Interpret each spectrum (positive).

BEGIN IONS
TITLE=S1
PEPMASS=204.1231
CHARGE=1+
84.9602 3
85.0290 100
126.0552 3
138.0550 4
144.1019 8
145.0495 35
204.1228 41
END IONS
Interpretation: Best structure, with high confidence: Acetylcarnitine, CC(=O)OC(CC(=O)O)C[N+](C)(C)C (C9H18NO4, [M]+). Estimated probability 0.97. RT = 0.9 min.
Annotated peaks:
  204.1228: precursor
  145.0495: C6H9O4+ (piece *CC(CC(=O)O)OC(C)=O)
  144.1019: C7H14NO2+
  85.0290: C4H5O2+ acylcarnitine marker
Chance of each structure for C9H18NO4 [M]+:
  97% Acetylcarnitine, CC(=O)OC(CC(=O)O)C[N+](C)(C)C
  3% something else

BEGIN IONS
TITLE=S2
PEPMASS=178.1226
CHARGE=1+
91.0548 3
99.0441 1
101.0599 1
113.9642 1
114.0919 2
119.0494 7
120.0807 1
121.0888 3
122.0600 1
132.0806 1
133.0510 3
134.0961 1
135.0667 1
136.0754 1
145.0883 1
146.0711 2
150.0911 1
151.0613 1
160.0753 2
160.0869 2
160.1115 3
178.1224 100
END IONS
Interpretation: Ion formula C11H16NO+; adduct and structure open. Estimated probability 0.99. RT = 1.0 min.
Annotated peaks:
  178.1224: precursor
  160.1115: C11H14N+
  150.0911: C9H12NO+
  136.0754: C8H10NO+
  134.0961: C9H12N+
  132.0806: C9H10N+
  122.0600: C7H8NO+
  121.0888: C8H11N+•
  120.0807: C8H10N+
  119.0494: C8H7O+
  114.0919: C6H12NO+
  91.0548: C7H7+

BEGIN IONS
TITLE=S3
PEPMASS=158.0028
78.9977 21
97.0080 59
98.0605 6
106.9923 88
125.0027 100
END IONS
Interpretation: Unknown. RT = 1.3 min

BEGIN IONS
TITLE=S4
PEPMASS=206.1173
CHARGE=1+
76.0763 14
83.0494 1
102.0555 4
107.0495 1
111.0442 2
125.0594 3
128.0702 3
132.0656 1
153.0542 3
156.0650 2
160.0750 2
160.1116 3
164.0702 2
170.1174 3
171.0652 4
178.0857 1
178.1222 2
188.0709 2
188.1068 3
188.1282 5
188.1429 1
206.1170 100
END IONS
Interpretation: Ion formula C12H16NO2+; adduct and structure open. Estimated probability 0.98. RT = 1.5 min.
Annotated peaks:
  206.1170: precursor
  188.1068: C12H14NO+
  178.1222: C11H16NO+
  178.0857: C10H12NO2+
  164.0702: C9H10NO2+
  160.1116: C11H14N+
  160.0750: C10H10NO+
  128.0702: C6H10NO2+
  125.0594: C7H9O2+
  111.0442: C6H7O2+
  107.0495: C7H7O+
  102.0555: C4H8NO2+
  83.0494: C5H7O+
  76.0763: C3H10NO+

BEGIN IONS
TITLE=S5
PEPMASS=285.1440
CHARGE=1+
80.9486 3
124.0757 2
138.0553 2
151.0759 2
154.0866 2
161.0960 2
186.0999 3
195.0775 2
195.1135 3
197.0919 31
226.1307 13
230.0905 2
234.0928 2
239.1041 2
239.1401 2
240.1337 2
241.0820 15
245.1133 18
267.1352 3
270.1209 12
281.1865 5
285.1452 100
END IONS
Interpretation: Ion C13H21N2O5+, likely [M+H]+ of C13H20N2O5; structure open. Class: Carboxylic acids and derivatives. Estimated probability 0.86. RT = 1.5 min.
Annotated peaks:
  285.1452: precursor
  270.1209: C12H18N2O5+•
  267.1352: C13H19N2O4+
  245.1133: C10H17N2O5+
  241.0820: C10H13N2O5+
  239.1401: C12H19N2O3+
  226.1307: C11H18N2O3+•
  197.0919: C9H13N2O3+
  195.1135: C10H15N2O2+
  195.0775: C9H11N2O3+
  161.0960: C11H13O+
  154.0866: C8H12NO2+
  151.0759: C9H11O2+
  138.0553: C7H8NO2+
  124.0757: C7H10NO+
Chance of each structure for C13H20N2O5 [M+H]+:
  48% Palythene, CC=CNC1=C(OC)C(=NCC(=O)O)CC(O)(CO)C1
  52% something else

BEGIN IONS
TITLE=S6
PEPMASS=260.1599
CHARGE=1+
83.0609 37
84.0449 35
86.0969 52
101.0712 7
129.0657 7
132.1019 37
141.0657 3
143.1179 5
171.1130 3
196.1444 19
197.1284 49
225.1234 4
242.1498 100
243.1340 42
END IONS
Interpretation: Ion C11H22N3O4+, likely [M+H]+ of C11H21N3O4; structure open. Class: Carboxylic acids and derivatives. Estimated probability 0.98. RT = 1.7 min.
Annotated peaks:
  243.1340: C11H19N2O4+
  242.1498: C11H20N3O3+
  225.1234: C11H17N2O3+
  197.1284: C10H17N2O2+
  196.1444: C10H18N3O+
  143.1179: C7H15N2O+
  132.1019: C6H14NO2+
  129.0657: C5H9N2O2+
  101.0712: C4H9N2O+
  86.0969: C5H12N+
  84.0449: C4H6NO+
  83.0609: C4H7N2+
Chance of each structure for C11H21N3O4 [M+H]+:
  10% Gln-Ile, CCC(C)C(NC(=O)C(N)CCC(N)=O)C(=O)O
  6% Gln-Leu, CC(C)CC(NC(=O)C(N)CCC(N)=O)C(=O)O
  84% something else

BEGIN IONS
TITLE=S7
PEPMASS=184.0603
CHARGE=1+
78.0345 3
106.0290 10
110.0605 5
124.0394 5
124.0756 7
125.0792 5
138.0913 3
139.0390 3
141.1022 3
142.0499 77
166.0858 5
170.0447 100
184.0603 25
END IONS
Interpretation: Ion C8H10NO4+, likely [M+H]+ of C8H9NO4; structure open. Estimated probability 0.98. RT = 1.9 min.
Annotated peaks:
  184.0603: precursor
  170.0447: C7H8NO4+
  142.0499: C6H8NO3+
  124.0394: C6H6NO2+
  110.0605: C6H8NO+
  106.0290: C6H4NO+
Chance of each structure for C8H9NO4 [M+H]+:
  16% methyl 5-(dihydroxymethyl)pyridine-2-carboxylate, COC(=O)c1ccc(C(O)O)cn1
  84% something else

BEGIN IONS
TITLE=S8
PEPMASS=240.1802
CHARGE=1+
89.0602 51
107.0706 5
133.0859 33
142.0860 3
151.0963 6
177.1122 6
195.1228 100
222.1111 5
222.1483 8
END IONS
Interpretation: Ion C10H26NO5+, likely [M+NH4]+ of C10H22O5; structure open. Class: Organooxygen compounds. Estimated probability 0.93. RT = 2.0 min.
Annotated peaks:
  195.1228: C8H19O5+
  177.1122: C8H17O4+
  151.0963: C6H15O4+
  107.0706: C4H11O3+
  89.0602: C4H9O2+
Chance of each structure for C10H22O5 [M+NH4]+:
  43% 3,6,9,12-Tetraoxatetradecan-1-ol, CCOCCOCCOCCOCCO
  57% something else

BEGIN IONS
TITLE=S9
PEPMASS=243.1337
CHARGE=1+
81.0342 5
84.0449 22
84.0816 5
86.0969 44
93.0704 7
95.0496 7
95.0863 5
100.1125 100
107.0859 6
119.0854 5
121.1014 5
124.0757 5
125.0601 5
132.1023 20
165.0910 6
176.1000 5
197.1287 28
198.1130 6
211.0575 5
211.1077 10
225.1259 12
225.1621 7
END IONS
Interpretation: Ion C11H19N2O4+, likely [M+H]+ of C11H18N2O4; structure open. Estimated probability 0.84. RT = 2.0 min.
Annotated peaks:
  211.1077: C10H15N2O3+
  198.1130: C10H16NO3+
  197.1287: C10H17N2O2+
  165.0910: C10H13O2+
  132.1023: C6H14NO2+
  125.0601: C7H9O2+
  124.0757: C7H10NO+
  121.1014: C9H13+
  119.0854: C9H11+
  107.0859: C8H11+
  100.1125: C6H14N+
  95.0863: C7H11+
  95.0496: C6H7O+
  93.0704: C7H9+
  86.0969: C5H12N+
  84.0816: C5H10N+
  84.0449: C4H6NO+
  81.0342: C5H5O+

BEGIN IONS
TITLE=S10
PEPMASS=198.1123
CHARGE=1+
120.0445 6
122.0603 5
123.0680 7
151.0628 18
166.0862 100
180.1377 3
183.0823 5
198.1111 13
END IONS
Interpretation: Ion formula C10H16NO3+; adduct and structure open. Estimated probability 1.00. RT = 2.1 min.
Annotated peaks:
  198.1111: precursor
  166.0862: C9H12NO2+
  151.0628: C8H9NO2+•
  122.0603: C7H8NO+
  120.0445: C7H6NO+

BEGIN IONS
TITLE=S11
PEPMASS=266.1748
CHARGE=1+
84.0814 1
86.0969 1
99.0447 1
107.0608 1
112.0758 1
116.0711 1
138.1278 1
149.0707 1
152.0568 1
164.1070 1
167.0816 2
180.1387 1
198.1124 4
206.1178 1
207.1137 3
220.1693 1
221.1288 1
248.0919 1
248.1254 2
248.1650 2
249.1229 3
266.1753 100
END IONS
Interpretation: Ion formula C15H24NO3+; adduct and structure open. Estimated probability 0.95. RT = 2.2 min.
Annotated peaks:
  266.1753: precursor
  248.1650: C15H22NO2+
  220.1693: C14H22NO+
  206.1178: C12H16NO2+
  198.1124: C10H16NO3+
  180.1387: C11H18NO+
  164.1070: C10H14NO+
  138.1278: C9H16N+
  116.0711: C5H10NO2+
  112.0758: C6H10NO+
  99.0447: C5H7O2+
  86.0969: C5H12N+
  84.0814: C5H10N+

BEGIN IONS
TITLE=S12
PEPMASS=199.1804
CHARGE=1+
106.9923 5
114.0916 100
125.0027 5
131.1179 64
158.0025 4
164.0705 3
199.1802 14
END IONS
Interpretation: Ion C11H23N2O+, likely [M+H]+ of C11H22N2O; structure open. Estimated probability 0.95. RT = 2.3 min.
Annotated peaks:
  199.1802: precursor
  131.1179: C6H15N2O+
  114.0916: C6H12NO+
Chance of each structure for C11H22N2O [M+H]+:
  16% CC(=O)NCCCCNC1CCCC1
  84% something else

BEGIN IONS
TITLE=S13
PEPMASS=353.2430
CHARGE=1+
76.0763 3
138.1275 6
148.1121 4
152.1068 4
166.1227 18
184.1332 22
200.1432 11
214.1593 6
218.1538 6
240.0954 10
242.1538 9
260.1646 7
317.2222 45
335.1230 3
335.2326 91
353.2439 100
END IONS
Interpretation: Ion C19H33N2O4+, likely [M+H]+ of C19H32N2O4; structure open. Estimated probability 0.85. RT = 2.4 min.
Annotated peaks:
  353.2439: precursor
  335.2326: C19H31N2O3+
  317.2222: C19H29N2O2+
  260.1646: C16H22NO2+
  242.1538: C16H20NO+
  218.1538: C14H20NO+
  184.1332: C10H18NO2+
  166.1227: C10H16NO+
  152.1068: C9H14NO+
  148.1121: C10H14N+
  138.1275: C9H16N+

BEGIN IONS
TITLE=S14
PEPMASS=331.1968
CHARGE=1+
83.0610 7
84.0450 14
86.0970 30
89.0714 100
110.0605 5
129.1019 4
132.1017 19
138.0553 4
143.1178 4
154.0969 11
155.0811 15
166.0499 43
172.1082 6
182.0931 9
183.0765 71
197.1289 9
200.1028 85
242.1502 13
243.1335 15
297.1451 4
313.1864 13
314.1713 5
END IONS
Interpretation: Ion C14H27N4O5+, likely [M+H]+ of C14H26N4O5; structure open. Estimated probability 0.99. RT = 2.4 min.
Annotated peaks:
  314.1713: C14H24N3O5+
  243.1335: C11H19N2O4+
  242.1502: C11H20N3O3+
  200.1028: C8H14N3O3+
  197.1289: C10H17N2O2+
  183.0765: C8H11N2O3+
  182.0931: C8H12N3O2+
  172.1082: C7H14N3O2+
  166.0499: C8H8NO3+
  155.0811: C7H11N2O2+
  154.0969: C7H12N3O+
  138.0553: C7H8NO2+
  132.1017: C6H14NO2+
  129.1019: C6H13N2O+
  110.0605: C6H8NO+
  89.0714: C3H9N2O+
  86.0970: C5H12N+
  84.0450: C4H6NO+
  83.0610: C4H7N2+

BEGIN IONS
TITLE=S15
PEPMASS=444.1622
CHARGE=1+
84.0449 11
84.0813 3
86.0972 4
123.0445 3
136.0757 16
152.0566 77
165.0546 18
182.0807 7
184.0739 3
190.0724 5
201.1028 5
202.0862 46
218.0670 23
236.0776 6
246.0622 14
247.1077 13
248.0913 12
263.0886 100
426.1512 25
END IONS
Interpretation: Ion C19H22N7O6+, likely [M+H]+ of C19H21N7O6; structure open. Estimated probability 0.93. RT = 2.4 min.
Annotated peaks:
  263.0886: C10H11N6O3+
  248.0913: C13H14NO4+
  247.1077: C13H15N2O3+
  246.0622: C10H8N5O3+
  236.0776: C9H10N5O3+
  202.0862: C12H12NO2+
  201.1028: C12H13N2O+
  190.0724: C8H8N5O+
  182.0807: C9H12NO3+
  165.0546: C9H9O3+
  152.0566: C5H6N5O+
  136.0757: C8H10NO+
  86.0972: C5H12N+
  84.0449: C4H6NO+

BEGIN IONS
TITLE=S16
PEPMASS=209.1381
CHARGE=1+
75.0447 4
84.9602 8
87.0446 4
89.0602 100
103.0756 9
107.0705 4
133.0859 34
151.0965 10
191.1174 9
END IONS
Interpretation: Ion C9H21O5+, likely [M+H]+ of C9H20O5; structure open. Class: Organooxygen compounds. Estimated probability 0.97. RT = 2.5 min.
Annotated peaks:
  151.0965: C6H15O4+
  133.0859: C6H13O3+
  103.0756: C5H11O2+
  89.0602: C4H9O2+
  75.0447: C3H7O2+

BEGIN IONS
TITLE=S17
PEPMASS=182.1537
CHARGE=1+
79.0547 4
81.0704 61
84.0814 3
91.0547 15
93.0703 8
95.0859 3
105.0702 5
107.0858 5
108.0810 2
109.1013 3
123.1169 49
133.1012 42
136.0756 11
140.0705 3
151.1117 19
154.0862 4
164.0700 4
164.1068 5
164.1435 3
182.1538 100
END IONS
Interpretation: Ion formula C11H20NO+; adduct and structure open. Estimated probability 1.00. RT = 2.5 min.
Annotated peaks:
  182.1538: precursor
  164.1435: C11H18N+
  151.1117: C10H15O+
  133.1012: C10H13+
  123.1169: C9H15+
  109.1013: C8H13+
  107.0858: C8H11+
  105.0702: C8H9+
  95.0859: C7H11+
  93.0703: C7H9+
  91.0547: C7H7+
  84.0814: C5H10N+
  81.0704: C6H9+
  79.0547: C6H7+

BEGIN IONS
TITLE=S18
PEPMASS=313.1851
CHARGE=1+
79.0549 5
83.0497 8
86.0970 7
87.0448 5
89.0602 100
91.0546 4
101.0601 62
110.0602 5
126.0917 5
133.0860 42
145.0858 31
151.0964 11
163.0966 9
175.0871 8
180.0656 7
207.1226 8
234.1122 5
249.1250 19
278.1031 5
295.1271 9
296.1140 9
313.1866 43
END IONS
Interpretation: Ion C13H29O8+, likely [M+H]+ of C13H28O8; structure open. Class: Glycerolipids. Estimated probability 0.95. RT = 2.6 min.
Annotated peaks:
  313.1866: precursor
  207.1226: C9H19O5+
  163.0966: C7H15O4+
  151.0964: C6H15O4+
  145.0858: C7H13O3+
  133.0860: C6H13O3+
  101.0601: C5H9O2+
  91.0546: C7H7+
  89.0602: C4H9O2+
  87.0448: C4H7O2+
  83.0497: C5H7O+
  79.0549: C6H7+

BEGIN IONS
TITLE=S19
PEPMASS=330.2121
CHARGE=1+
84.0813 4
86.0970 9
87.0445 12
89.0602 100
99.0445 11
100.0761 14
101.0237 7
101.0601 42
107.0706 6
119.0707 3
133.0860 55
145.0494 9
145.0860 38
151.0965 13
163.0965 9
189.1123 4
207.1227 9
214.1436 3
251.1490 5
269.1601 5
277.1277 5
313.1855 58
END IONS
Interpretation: Ion C13H32NO8+, likely [M+NH4]+ of C13H28O8; structure open. Class: Glycerolipids. Estimated probability 0.99. RT = 2.6 min.
Annotated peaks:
  313.1855: C13H29O8+
  269.1601: C11H25O7+
  251.1490: C11H23O6+
  163.0965: C7H15O4+
  151.0965: C6H15O4+
  145.0860: C7H13O3+
  145.0494: C6H9O4+
  133.0860: C6H13O3+
  107.0706: C4H11O3+
  101.0601: C5H9O2+
  101.0237: C4H5O3+
  99.0445: C5H7O2+
  89.0602: C4H9O2+
  87.0445: C4H7O2+
Chance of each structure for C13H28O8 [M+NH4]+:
  7% OCCOCCOCCOCC(O)COCCOCCO (in silico)
  4% OCCOCCOCCOCCOCC(O)COCCO (in silico)
  3% pentaerythritol ethoxylate (3/4 EO/OH), OCCOCC(COCCO)(COCCO)COCCO
  86% something else

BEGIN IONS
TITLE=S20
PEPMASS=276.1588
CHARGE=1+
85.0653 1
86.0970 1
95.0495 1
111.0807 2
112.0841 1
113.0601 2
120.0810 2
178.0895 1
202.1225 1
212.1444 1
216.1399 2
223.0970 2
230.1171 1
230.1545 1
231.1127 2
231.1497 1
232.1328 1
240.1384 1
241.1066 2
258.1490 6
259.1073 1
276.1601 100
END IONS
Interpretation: Ion formula C16H22NO3+; adduct and structure open. Estimated probability 1.00. RT = 2.9 min.
Annotated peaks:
  276.1601: precursor
  258.1490: C16H20NO2+
  240.1384: C16H18NO+
  232.1328: C14H18NO2+
  230.1545: C15H20NO+
  230.1171: C14H16NO2+
  212.1444: C15H18N+
  202.1225: C13H16NO+
  120.0810: C8H10N+
  113.0601: C6H9O2+
  111.0807: C7H11O+
  95.0495: C6H7O+
  86.0970: C5H12N+
  85.0653: C5H9O+

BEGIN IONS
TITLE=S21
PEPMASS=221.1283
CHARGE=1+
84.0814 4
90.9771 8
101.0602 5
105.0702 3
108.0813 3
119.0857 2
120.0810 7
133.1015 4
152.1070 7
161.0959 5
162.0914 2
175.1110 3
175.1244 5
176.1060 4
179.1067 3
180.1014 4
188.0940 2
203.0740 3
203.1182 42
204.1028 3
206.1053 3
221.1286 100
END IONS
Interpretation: Ion C12H17N2O2+, likely [M+H]+ of C12H16N2O2; structure open. Estimated probability 0.81. RT = 2.9 min.
Annotated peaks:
  221.1286: precursor
  204.1028: C12H14NO2+
  203.1182: C12H15N2O+
  180.1014: C10H14NO2+
  179.1067: C11H15O2+
  162.0914: C10H12NO+
  161.0959: C11H13O+
  152.1070: C9H14NO+
  133.1015: C10H13+
  120.0810: C8H10N+
  119.0857: C9H11+
  108.0813: C7H10N+
  105.0702: C8H9+
  101.0602: C5H9O2+
  84.0814: C5H10N+

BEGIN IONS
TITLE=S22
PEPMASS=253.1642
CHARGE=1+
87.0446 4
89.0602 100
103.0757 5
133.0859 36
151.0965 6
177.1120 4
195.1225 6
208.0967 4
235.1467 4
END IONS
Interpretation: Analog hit: Tetraethyleneglycol monobutyl ether | CCCCOCCOCCOCCOCCO | [M+H]+ | delta +1.9793 | +O -CH2. Likely C11H24O6, observed as [M+H]+. Treat the relationship as a lead only. RT = 3.0 min.
Annotated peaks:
  195.1225: C8H19O5+
  177.1120: C8H17O4+
  151.0965: C6H15O4+
  133.0859: C6H13O3+
  103.0757: C5H11O2+
  89.0602: C4H9O2+
  87.0446: C4H7O2+

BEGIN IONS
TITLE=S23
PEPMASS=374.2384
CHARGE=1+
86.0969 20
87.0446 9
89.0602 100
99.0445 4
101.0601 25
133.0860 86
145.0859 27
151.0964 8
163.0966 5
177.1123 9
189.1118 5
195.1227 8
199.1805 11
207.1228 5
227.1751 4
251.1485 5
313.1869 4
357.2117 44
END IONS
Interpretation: Ion formula C15H36NO9+; adduct and structure open. Estimated probability 1.00. RT = 3.0 min.
Annotated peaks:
  357.2117: C15H33O9+
  195.1227: C8H19O5+
  189.1118: C9H17O4+
  177.1123: C8H17O4+
  163.0966: C7H15O4+
  151.0964: C6H15O4+
  145.0859: C7H13O3+
  133.0860: C6H13O3+
  101.0601: C5H9O2+
  99.0445: C5H7O2+
  89.0602: C4H9O2+
  87.0446: C4H7O2+

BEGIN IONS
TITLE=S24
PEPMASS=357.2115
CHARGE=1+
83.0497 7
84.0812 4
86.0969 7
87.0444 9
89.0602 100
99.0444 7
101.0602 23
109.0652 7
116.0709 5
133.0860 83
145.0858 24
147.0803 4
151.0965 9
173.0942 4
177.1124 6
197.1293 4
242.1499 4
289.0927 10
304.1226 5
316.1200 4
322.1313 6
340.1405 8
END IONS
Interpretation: Ion C15H33O9+, likely [M+H]+ of C15H32O9; structure open. Estimated probability 0.97. RT = 3.0 min.
Annotated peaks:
  177.1124: C8H17O4+
  151.0965: C6H15O4+
  145.0858: C7H13O3+
  133.0860: C6H13O3+
  109.0652: C7H9O+
  101.0602: C5H9O2+
  99.0444: C5H7O2+
  89.0602: C4H9O2+
  87.0444: C4H7O2+
  83.0497: C5H7O+
Chance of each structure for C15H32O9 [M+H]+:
  7% 1,3-bis[2-[2-(2-hydroxyethoxy)ethoxy]ethoxy]propan-2-ol, OCCOCCOCCOCC(O)COCCOCCOCCO
  4% OCCOCCOCCOCCOCC(O)COCCOCCO (in silico)
  89% something else

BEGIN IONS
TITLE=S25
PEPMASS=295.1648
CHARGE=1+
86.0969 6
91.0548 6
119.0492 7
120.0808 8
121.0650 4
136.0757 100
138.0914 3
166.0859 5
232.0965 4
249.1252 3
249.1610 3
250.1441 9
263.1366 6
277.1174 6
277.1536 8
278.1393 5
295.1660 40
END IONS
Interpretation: C15H22N2O4, [M+H]+: H-Tyr-Leu-OH or an isomer (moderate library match). CC(C)CC(NC(=O)C(N)Cc1ccc(O)cc1)C(=O)O The spectrum does not separate it from H-Tyr-Ile-OH (CCC(C)C(NC(=O)C(N)Cc1ccc(O)cc1)C(=O)O). RT = 3.2 min.
Annotated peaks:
  295.1660: precursor
  278.1393: C15H20NO4+
  250.1441: C14H20NO3+
  249.1610: C14H21N2O2+
  166.0859: C9H12NO2+
  136.0757: C8H10NO+
  121.0650: C8H9O+
  120.0808: C8H10N+
  119.0492: C8H7O+
  91.0548: C7H7+
  86.0969: C5H12N+

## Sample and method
Source given for the study: environmental samples
MS platform: Q Exactive
Preparation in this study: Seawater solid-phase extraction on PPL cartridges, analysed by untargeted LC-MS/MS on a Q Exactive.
Run details: material: coastal sea water DOM; extract: PPL solid-phase extraction
Title: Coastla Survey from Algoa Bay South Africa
